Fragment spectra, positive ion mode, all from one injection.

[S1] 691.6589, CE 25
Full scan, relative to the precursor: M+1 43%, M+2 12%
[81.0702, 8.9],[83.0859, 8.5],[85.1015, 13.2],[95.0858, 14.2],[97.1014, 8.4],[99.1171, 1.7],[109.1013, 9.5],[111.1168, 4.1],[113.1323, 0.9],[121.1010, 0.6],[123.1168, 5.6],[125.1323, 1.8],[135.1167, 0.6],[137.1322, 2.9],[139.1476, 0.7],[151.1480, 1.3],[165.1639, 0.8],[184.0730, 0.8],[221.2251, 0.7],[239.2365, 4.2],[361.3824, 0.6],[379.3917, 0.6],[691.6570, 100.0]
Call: Formula only (level 4): ion C45H87O4+; adduct uncertain. It comes off at 18.9 min.
Fragment ions: 81.0702 C6H9+; 83.0859 C6H11+; 85.1015 C6H13+; 95.0858 C7H11+; 97.1014 C7H13+; 99.1171 C7H15+; 109.1013 C8H13+; 111.1168 C8H15+; 113.1323 C8H17+; 121.1010 C9H13+; 123.1168 C9H15+; 125.1323 C9H17+; 135.1167 C10H15+; 137.1322 C10H17+; 139.1476 C10H19+; 151.1480 C11H19+; 165.1639 C12H21+; 239.2365 C16H31O+; 361.3824 C26H49+; 691.6570 precursor

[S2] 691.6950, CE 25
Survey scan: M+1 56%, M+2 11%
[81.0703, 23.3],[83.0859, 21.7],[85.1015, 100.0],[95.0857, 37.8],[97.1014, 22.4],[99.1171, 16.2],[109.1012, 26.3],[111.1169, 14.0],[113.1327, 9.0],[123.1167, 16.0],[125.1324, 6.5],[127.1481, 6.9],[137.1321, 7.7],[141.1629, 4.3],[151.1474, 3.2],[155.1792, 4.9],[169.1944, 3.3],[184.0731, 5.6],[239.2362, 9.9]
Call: Formula only (level 4): ion C46H91O3+; adduct uncertain. It comes off at 19.1 min.
Fragment ions: 81.0703 C6H9+; 83.0859 C6H11+; 85.1015 C6H13+; 95.0857 C7H11+; 97.1014 C7H13+; 99.1171 C7H15+; 109.1012 C8H13+; 111.1169 C8H15+; 113.1327 C8H17+; 123.1167 C9H15+; 125.1324 C9H17+; 127.1481 C9H19+; 137.1321 C10H17+; 141.1629 C10H21+; 155.1792 C11H23+; 239.2362 C16H31O+

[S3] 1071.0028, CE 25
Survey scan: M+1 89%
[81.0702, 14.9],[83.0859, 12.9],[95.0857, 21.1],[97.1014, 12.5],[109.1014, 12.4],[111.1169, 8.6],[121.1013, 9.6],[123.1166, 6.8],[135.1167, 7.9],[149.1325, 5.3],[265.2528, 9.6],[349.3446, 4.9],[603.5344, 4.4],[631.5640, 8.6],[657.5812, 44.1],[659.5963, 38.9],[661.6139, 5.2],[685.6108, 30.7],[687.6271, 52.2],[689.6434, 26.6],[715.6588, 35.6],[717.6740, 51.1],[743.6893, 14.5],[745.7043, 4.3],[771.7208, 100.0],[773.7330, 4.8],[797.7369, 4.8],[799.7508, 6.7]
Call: Likely formula C69H128O6 ([M+NH4]+, ion C69H132NO6+). Likely class: Glycerolipids. It comes off at 18.9 min.
Fragment ions: 81.0702 C6H9+; 83.0859 C6H11+; 95.0857 C7H11+; 97.1014 C7H13+; 109.1014 C8H13+; 111.1169 C8H15+; 121.1013 C9H13+; 123.1166 C9H15+; 135.1167 C10H15+; 149.1325 C11H17+; 265.2528 C18H33O+; 603.5344 C39H71O4+; 657.5812 C43H77O4+; 659.5963 C43H79O4+; 661.6139 C43H81O4+; 687.6271 C45H83O4+; 689.6434 C45H85O4+; 715.6588 C47H87O4+; 717.6740 C47H89O4+; 743.6893 C49H91O4+; 771.7208 C51H95O4+; 797.7369 C53H97O4+

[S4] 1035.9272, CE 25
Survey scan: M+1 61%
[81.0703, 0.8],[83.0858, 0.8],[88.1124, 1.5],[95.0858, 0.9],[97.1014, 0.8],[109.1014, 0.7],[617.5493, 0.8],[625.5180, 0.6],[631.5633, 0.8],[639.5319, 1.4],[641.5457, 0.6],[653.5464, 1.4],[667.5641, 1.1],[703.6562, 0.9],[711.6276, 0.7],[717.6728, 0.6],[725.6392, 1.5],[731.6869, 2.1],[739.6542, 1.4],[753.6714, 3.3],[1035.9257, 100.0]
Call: Best ion formula, uncertain: C66H124NaO6+. It comes off at 18.8 min.
Fragment ions: 81.0703 C6H9+; 83.0858 C6H11+; 95.0858 C7H11+; 97.1014 C7H13+; 109.1014 C8H13+; 625.5180 C39H70NaO4+; 631.5633 C39H76NaO4+; 639.5319 C40H72NaO4+; 653.5464 C41H74NaO4+; 667.5641 C42H76NaO4+; 703.6562 C44H88NaO4+; 717.6728 C45H90NaO4+; 731.6869 C46H92NaO4+; 753.6714 C48H90NaO4+; 1035.9257 precursor

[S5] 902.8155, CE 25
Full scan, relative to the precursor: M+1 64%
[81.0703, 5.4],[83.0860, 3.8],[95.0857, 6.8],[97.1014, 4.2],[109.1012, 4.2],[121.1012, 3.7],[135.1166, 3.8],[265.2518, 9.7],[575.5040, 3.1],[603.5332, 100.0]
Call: Level 3: TG 54:3 | C57H104O6 | [M+NH4]+. Sum composition; the individual chains are not resolved. It comes off at 19.1 min.
Fragment ions: 81.0703 C6H9+; 95.0857 C7H11+; 97.1014 C7H13+; 109.1012 C8H13+; 265.2518 C18H33O+; 603.5332 C39H71O4+

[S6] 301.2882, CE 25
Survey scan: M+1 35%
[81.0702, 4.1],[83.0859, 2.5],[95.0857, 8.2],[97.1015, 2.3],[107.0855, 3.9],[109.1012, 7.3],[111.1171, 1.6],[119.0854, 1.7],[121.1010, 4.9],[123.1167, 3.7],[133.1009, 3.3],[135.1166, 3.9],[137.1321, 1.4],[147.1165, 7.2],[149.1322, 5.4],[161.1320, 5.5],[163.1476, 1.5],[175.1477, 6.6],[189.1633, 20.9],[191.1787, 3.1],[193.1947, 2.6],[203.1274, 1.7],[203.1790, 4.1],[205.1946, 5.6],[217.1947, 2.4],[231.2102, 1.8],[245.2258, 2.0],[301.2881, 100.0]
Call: The ion is C22H37+. It comes off at 18.9 min.
Fragment ions: 81.0702 C6H9+; 83.0859 C6H11+; 95.0857 C7H11+; 97.1015 C7H13+; 107.0855 C8H11+; 109.1012 C8H13+; 111.1171 C8H15+; 119.0854 C9H11+; 121.1010 C9H13+; 123.1167 C9H15+; 133.1009 C10H13+; 135.1166 C10H15+; 137.1321 C10H17+; 147.1165 C11H15+; 149.1322 C11H17+; 161.1320 C12H17+; 163.1476 C12H19+; 175.1477 C13H19+; 189.1633 C14H21+; 191.1787 C14H23+; 193.1947 C14H25+; 203.1790 C15H23+ (C7H14 lost); 205.1946 C15H25+ (C7H12 lost); 217.1947 C16H25+ (C6H12 lost); 231.2102 C17H27+ (C5H10 lost); 245.2258 C18H29+ (C4H8 lost); 301.2881 precursor

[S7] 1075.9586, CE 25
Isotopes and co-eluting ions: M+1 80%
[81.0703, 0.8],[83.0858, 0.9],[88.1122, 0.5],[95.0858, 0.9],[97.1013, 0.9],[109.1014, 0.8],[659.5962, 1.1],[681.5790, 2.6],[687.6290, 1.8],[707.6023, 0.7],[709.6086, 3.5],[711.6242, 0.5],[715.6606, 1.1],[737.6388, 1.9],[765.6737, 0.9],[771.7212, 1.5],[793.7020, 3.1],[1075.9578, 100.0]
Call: Best ion formula, uncertain: C69H128NaO6+. It comes off at 18.8 min.
Fragment ions: 81.0703 C6H9+; 83.0858 C6H11+; 95.0858 C7H11+; 97.1013 C7H13+; 109.1014 C8H13+; 681.5790 C43H78NaO4+; 687.6290 C45H83O4+; 709.6086 C45H82NaO4+; 715.6606 C47H87O4+; 1075.9578 precursor

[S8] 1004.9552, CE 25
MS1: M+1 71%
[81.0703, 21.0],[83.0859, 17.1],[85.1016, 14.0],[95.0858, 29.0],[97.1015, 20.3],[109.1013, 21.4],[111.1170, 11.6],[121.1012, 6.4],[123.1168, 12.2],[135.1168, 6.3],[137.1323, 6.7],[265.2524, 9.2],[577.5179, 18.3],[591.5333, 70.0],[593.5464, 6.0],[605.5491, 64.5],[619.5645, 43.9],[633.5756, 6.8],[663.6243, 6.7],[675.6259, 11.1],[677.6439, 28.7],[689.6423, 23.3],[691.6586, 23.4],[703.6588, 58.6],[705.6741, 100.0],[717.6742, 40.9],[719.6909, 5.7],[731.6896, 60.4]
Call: Level 3: TG 61:1 | C64H122O6 | [M+NH4]+. Sum composition; the individual chains are not resolved. It comes off at 18.8 min.
Fragment ions: 81.0703 C6H9+; 83.0859 C6H11+; 85.1016 C6H13+; 95.0858 C7H11+; 97.1015 C7H13+; 109.1013 C8H13+; 111.1170 C8H15+; 121.1012 C9H13+; 123.1168 C9H15+; 135.1168 C10H15+; 137.1323 C10H17+; 265.2524 C18H33O+; 577.5179 C37H69O4+; 591.5333 C38H71O4+; 605.5491 C39H73O4+; 619.5645 C40H75O4+; 677.6439 C44H85O4+; 691.6586 C45H87O4+; 703.6588 C46H87O4+; 705.6741 C46H89O4+; 717.6742 C47H89O4+; 719.6909 C47H91O4+; 731.6896 C48H91O4+

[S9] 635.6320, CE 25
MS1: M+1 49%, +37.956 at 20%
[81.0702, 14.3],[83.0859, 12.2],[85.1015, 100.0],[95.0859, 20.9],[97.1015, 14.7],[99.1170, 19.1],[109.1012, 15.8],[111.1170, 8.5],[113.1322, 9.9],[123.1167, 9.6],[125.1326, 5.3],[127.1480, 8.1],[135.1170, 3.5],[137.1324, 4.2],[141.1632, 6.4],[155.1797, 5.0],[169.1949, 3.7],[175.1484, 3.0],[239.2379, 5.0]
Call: Best formula C42H82O3 as [M+H]+; not identified further. It comes off at 18.7 min.
Fragment ions: 81.0702 C6H9+; 83.0859 C6H11+; 85.1015 C6H13+; 95.0859 C7H11+; 97.1015 C7H13+; 99.1170 C7H15+; 109.1012 C8H13+; 111.1170 C8H15+; 113.1322 C8H17+; 123.1167 C9H15+; 125.1326 C9H17+; 127.1480 C9H19+; 137.1324 C10H17+; 141.1632 C10H21+; 155.1797 C11H23+; 239.2379 C16H31O+

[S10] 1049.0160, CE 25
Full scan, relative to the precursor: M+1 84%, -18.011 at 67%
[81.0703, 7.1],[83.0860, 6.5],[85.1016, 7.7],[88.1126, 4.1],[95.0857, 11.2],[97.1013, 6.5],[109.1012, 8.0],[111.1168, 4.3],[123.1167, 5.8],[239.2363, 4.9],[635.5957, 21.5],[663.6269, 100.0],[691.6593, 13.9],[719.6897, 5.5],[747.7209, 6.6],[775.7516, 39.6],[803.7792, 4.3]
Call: Best ion formula, uncertain: C67H134NO6+. It comes off at 19.2 min.
Fragment ions: 81.0703 C6H9+; 83.0860 C6H11+; 85.1016 C6H13+; 95.0857 C7H11+; 97.1013 C7H13+; 109.1012 C8H13+; 111.1168 C8H15+; 123.1167 C9H15+; 239.2363 C16H31O+; 635.5957 C41H79O4+; 663.6269 C43H83O4+; 691.6593 C45H87O4+; 719.6897 C47H91O4+; 747.7209 C49H95O4+

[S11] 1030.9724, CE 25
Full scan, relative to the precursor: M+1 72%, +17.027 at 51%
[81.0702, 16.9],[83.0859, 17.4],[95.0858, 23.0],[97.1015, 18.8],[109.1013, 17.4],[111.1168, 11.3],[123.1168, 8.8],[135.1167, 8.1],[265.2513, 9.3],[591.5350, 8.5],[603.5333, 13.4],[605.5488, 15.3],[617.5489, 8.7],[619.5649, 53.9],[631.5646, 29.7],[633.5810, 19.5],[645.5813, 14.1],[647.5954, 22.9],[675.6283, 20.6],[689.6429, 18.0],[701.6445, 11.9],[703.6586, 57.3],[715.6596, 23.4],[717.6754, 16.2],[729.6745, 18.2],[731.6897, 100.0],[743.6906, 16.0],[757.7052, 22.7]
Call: Likely formula C66H124O6 ([M+NH4]+, ion C66H128NO6+). Likely class: Glycerolipids. It comes off at 18.7 min.
Fragment ions: 81.0702 C6H9+; 83.0859 C6H11+; 95.0858 C7H11+; 97.1015 C7H13+; 109.1013 C8H13+; 111.1168 C8H15+; 123.1168 C9H15+; 135.1167 C10H15+; 591.5350 C38H71O4+; 603.5333 C39H71O4+; 605.5488 C39H73O4+; 617.5489 C40H73O4+; 619.5649 C40H75O4+; 631.5646 C41H75O4+; 633.5810 C41H77O4+; 645.5813 C42H77O4+; 675.6283 C44H83O4+; 689.6429 C45H85O4+; 701.6445 C46H85O4+; 703.6586 C46H87O4+; 715.6596 C47H87O4+; 717.6754 C47H89O4+; 729.6745 C48H89O4+; 731.6897 C48H91O4+; 743.6906 C49H91O4+; 757.7052 C50H93O4+

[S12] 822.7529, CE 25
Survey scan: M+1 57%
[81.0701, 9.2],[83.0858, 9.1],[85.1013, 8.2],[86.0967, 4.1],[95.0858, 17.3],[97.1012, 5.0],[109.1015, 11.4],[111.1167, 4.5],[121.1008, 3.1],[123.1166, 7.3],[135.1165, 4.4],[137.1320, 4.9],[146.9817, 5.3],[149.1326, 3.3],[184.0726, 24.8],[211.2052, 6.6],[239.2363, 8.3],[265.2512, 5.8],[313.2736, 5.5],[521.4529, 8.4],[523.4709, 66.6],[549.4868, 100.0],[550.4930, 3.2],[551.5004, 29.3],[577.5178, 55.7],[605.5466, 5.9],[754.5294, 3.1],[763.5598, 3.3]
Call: triacylglycerol; TG 48:1; C51H96O6; [M+NH4]+. It comes off at 19.0 min.
Fragment ions: 81.0701 C6H9+; 83.0858 C6H11+; 85.1013 C6H13+; 95.0858 C7H11+; 97.1012 C7H13+; 109.1015 C8H13+; 111.1167 C8H15+; 123.1166 C9H15+; 135.1165 C10H15+; 137.1320 C10H17+; 211.2052 C14H27O+; 239.2363 C16H31O+; 313.2736 C19H37O3+; 523.4709 C33H63O4+; 549.4868 C35H65O4+; 577.5178 C37H69O4+

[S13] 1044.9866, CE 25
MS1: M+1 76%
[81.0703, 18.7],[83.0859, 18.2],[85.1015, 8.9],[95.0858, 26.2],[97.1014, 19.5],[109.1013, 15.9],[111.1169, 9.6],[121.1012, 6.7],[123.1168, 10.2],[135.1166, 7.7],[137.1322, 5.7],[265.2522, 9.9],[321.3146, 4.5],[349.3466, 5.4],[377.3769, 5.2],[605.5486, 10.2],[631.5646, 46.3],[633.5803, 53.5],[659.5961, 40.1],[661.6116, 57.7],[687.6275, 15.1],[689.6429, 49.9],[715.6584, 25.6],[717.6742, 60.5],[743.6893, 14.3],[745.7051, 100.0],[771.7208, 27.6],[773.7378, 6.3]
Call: Best ion formula, uncertain: C67H130NO6+. It comes off at 18.8 min.
Fragment ions: 81.0703 C6H9+; 83.0859 C6H11+; 85.1015 C6H13+; 95.0858 C7H11+; 97.1014 C7H13+; 109.1013 C8H13+; 111.1169 C8H15+; 121.1012 C9H13+; 123.1168 C9H15+; 135.1166 C10H15+; 137.1322 C10H17+; 265.2522 C18H33O+; 321.3146 C22H41O+; 349.3466 C24H45O+; 377.3769 C26H49O+; 631.5646 C41H75O4+; 633.5803 C41H77O4+; 659.5961 C43H79O4+; 661.6116 C43H81O4+; 687.6275 C45H83O4+; 689.6429 C45H85O4+; 715.6584 C47H87O4+; 717.6742 C47H89O4+; 743.6893 C49H91O4+; 745.7051 C49H93O4+; 771.7208 C51H95O4+; 773.7378 C51H97O4+

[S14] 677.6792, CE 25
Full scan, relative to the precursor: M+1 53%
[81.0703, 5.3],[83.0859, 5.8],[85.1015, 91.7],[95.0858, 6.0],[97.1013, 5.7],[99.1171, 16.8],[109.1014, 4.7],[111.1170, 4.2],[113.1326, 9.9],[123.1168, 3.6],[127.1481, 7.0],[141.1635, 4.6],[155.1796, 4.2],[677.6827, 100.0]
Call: The ion is best explained as C45H89O3+. It comes off at 19.0 min.
Fragment ions: 81.0703 C6H9+; 83.0859 C6H11+; 85.1015 C6H13+; 95.0858 C7H11+; 97.1013 C7H13+; 99.1171 C7H15+; 109.1014 C8H13+; 111.1170 C8H15+; 113.1326 C8H17+; 127.1481 C9H19+; 141.1635 C10H21+; 155.1796 C11H23+; 677.6827 precursor

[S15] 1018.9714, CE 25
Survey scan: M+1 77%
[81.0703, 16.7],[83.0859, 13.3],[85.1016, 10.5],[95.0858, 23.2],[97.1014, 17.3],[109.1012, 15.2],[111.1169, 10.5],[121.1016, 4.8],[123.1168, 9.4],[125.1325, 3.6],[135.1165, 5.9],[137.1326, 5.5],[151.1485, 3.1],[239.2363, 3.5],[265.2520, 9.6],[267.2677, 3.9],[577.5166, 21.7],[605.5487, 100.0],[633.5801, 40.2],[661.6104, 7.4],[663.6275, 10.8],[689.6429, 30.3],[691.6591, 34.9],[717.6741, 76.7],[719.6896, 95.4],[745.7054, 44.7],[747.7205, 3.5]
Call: [M+NH4]+ of TG 62:1, C65H124O6 (rule-based lipid annotation). It comes off at 18.9 min.
Fragment ions: 81.0703 C6H9+; 83.0859 C6H11+; 85.1016 C6H13+; 95.0858 C7H11+; 97.1014 C7H13+; 109.1012 C8H13+; 111.1169 C8H15+; 121.1016 C9H13+; 123.1168 C9H15+; 135.1165 C10H15+; 137.1326 C10H17+; 265.2520 C18H33O+; 605.5487 C39H73O4+; 633.5801 C41H77O4+; 663.6275 C43H83O4+; 689.6429 C45H85O4+; 691.6591 C45H87O4+; 717.6741 C47H89O4+; 719.6896 C47H91O4+; 745.7054 C49H93O4+

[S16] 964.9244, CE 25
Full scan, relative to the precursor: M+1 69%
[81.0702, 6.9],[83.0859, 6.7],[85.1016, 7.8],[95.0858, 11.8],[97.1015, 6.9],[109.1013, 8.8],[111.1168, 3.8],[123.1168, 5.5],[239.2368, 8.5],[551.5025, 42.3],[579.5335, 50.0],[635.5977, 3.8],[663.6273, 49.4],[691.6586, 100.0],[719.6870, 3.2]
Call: [M+NH4]+ of TG 58:0, C61H118O6 (rule-based lipid annotation). It comes off at 18.7 min.
Fragment ions: 81.0702 C6H9+; 83.0859 C6H11+; 85.1016 C6H13+; 95.0858 C7H11+; 97.1015 C7H13+; 109.1013 C8H13+; 123.1168 C9H15+; 239.2368 C16H31O+; 551.5025 C35H67O4+; 579.5335 C37H71O4+; 663.6273 C43H83O4+; 691.6586 C45H87O4+

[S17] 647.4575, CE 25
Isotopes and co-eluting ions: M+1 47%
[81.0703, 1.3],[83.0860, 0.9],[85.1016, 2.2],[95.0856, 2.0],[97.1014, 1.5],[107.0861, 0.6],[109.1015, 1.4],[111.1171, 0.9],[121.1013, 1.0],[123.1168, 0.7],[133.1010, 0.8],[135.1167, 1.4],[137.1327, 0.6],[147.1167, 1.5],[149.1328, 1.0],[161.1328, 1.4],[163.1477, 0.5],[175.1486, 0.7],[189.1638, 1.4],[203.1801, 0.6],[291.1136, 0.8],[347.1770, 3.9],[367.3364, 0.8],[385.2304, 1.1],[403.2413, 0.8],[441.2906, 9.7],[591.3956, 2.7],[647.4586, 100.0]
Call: Likely formula C42H63O3P ([M+H]+, ion C42H64O3P+). Likely class: Benzene and substituted derivatives. It comes off at 19.0 min.
Fragment ions: 81.0703 C6H9+; 83.0860 C6H11+; 85.1016 C6H13+; 95.0856 C7H11+; 97.1014 C7H13+; 107.0861 C8H11+; 109.1015 C8H13+; 111.1171 C8H15+; 121.1013 C9H13+; 123.1168 C9H15+; 133.1010 C10H13+; 135.1167 C10H15+; 137.1327 C10H17+; 147.1167 C11H15+; 149.1328 C11H17+; 161.1328 C12H17+; 163.1477 C12H19+; 175.1486 C13H19+; 189.1638 C14H21+; 203.1801 C15H23+; 347.1770 C20H28O3P+; 367.3364 C27H43+; 591.3956 C38H56O3P+ (C4H8 lost); 647.4586 precursor

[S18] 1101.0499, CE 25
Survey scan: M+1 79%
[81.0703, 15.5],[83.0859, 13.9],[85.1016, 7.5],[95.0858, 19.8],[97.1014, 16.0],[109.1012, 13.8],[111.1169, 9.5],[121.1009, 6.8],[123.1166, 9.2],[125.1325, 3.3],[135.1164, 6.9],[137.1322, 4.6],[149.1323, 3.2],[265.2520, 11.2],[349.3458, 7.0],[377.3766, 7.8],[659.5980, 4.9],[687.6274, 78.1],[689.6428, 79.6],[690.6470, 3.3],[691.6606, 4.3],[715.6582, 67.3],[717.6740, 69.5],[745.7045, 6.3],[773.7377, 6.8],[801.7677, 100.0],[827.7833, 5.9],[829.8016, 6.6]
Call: Best ion formula, uncertain: C71H138NO6+. It comes off at 19.2 min.
Fragment ions: 81.0703 C6H9+; 83.0859 C6H11+; 85.1016 C6H13+; 95.0858 C7H11+; 97.1014 C7H13+; 109.1012 C8H13+; 111.1169 C8H15+; 121.1009 C9H13+; 123.1166 C9H15+; 135.1164 C10H15+; 137.1322 C10H17+; 265.2520 C18H33O+; 349.3458 C24H45O+; 659.5980 C43H79O4+; 687.6274 C45H83O4+; 689.6428 C45H85O4+; 691.6606 C45H87O4+; 715.6582 C47H87O4+; 717.6740 C47H89O4+; 773.7377 C51H97O4+; 801.7677 C53H101O4+; 827.7833 C55H103O4+; 829.8016 C55H105O4+

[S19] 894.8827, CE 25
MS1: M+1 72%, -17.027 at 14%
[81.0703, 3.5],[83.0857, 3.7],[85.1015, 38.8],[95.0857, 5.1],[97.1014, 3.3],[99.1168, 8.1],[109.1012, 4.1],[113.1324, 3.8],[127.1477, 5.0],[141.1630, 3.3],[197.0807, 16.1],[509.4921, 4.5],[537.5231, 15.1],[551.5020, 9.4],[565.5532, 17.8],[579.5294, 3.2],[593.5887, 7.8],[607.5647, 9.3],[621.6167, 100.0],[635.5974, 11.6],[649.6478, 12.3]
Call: Best ion formula, uncertain: C57H116NO5+. It comes off at 18.7 min.
Fragment ions: 85.1015 C6H13+; 95.0857 C7H11+; 99.1168 C7H15+; 109.1012 C8H13+; 127.1477 C9H19+; 509.4921 C33H65O3+; 537.5231 C35H69O3+; 593.5887 C39H77O3+; 621.6167 C41H81O3+; 649.6478 C43H85O3+

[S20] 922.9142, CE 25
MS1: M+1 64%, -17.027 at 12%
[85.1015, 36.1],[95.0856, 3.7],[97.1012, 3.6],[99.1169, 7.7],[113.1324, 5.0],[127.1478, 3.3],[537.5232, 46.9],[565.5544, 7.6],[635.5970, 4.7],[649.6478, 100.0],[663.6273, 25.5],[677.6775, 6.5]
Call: C59H120NO5+ fits the precursor and fragments; [M+NH4]+ of C59H116O5. Structure not assigned. It comes off at 18.8 min.
Fragment ions: 85.1015 C6H13+; 99.1169 C7H15+; 113.1324 C8H17+; 537.5232 C35H69O3+; 565.5544 C37H73O3+; 649.6478 C43H85O3+

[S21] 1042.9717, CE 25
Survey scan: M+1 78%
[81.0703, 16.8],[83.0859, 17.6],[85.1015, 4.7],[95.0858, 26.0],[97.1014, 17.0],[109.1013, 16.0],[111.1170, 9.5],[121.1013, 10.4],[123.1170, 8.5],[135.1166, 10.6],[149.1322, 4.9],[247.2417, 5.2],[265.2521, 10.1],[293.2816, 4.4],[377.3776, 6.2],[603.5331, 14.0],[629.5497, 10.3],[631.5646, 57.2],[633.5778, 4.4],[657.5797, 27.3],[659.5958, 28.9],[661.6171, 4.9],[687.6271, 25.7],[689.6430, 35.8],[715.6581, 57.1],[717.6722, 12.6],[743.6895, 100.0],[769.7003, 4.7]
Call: Best ion formula, uncertain: C67H128NO6+. It comes off at 18.7 min.
Fragment ions: 81.0703 C6H9+; 83.0859 C6H11+; 85.1015 C6H13+; 95.0858 C7H11+; 97.1014 C7H13+; 109.1013 C8H13+; 111.1170 C8H15+; 121.1013 C9H13+; 123.1170 C9H15+; 135.1166 C10H15+; 149.1322 C11H17+; 247.2417 C18H31+; 265.2521 C18H33O+; 377.3776 C26H49O+; 603.5331 C39H71O4+; 629.5497 C41H73O4+; 631.5646 C41H75O4+; 659.5958 C43H79O4+; 687.6271 C45H83O4+; 689.6430 C45H85O4+; 715.6581 C47H87O4+; 743.6895 C49H91O4+

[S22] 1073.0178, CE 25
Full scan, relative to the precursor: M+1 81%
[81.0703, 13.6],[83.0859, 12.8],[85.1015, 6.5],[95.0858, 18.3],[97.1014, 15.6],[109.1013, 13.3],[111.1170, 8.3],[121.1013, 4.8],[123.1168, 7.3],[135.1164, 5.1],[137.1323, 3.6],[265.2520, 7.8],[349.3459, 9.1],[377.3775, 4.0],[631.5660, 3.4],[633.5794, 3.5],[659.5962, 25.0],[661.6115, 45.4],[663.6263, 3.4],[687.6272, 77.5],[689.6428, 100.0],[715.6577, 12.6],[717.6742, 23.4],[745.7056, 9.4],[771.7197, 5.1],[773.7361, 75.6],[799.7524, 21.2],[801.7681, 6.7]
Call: Best ion formula, uncertain: C69H134NO6+. It comes off at 19.0 min.
Fragment ions: 81.0703 C6H9+; 83.0859 C6H11+; 85.1015 C6H13+; 95.0858 C7H11+; 97.1014 C7H13+; 109.1013 C8H13+; 111.1170 C8H15+; 121.1013 C9H13+; 123.1168 C9H15+; 135.1164 C10H15+; 265.2520 C18H33O+; 349.3459 C24H45O+; 659.5962 C43H79O4+; 661.6115 C43H81O4+; 687.6272 C45H83O4+; 689.6428 C45H85O4+; 717.6742 C47H89O4+; 745.7056 C49H93O4+; 773.7361 C51H97O4+; 799.7524 C53H99O4+; 801.7681 C53H101O4+

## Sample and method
Organism or sample type: Homo sapiens
Acquired on: ABI Sciex 6600 TripleTOF
Material: Cultured cells
Genotype: circLARP2 knockout
Strain: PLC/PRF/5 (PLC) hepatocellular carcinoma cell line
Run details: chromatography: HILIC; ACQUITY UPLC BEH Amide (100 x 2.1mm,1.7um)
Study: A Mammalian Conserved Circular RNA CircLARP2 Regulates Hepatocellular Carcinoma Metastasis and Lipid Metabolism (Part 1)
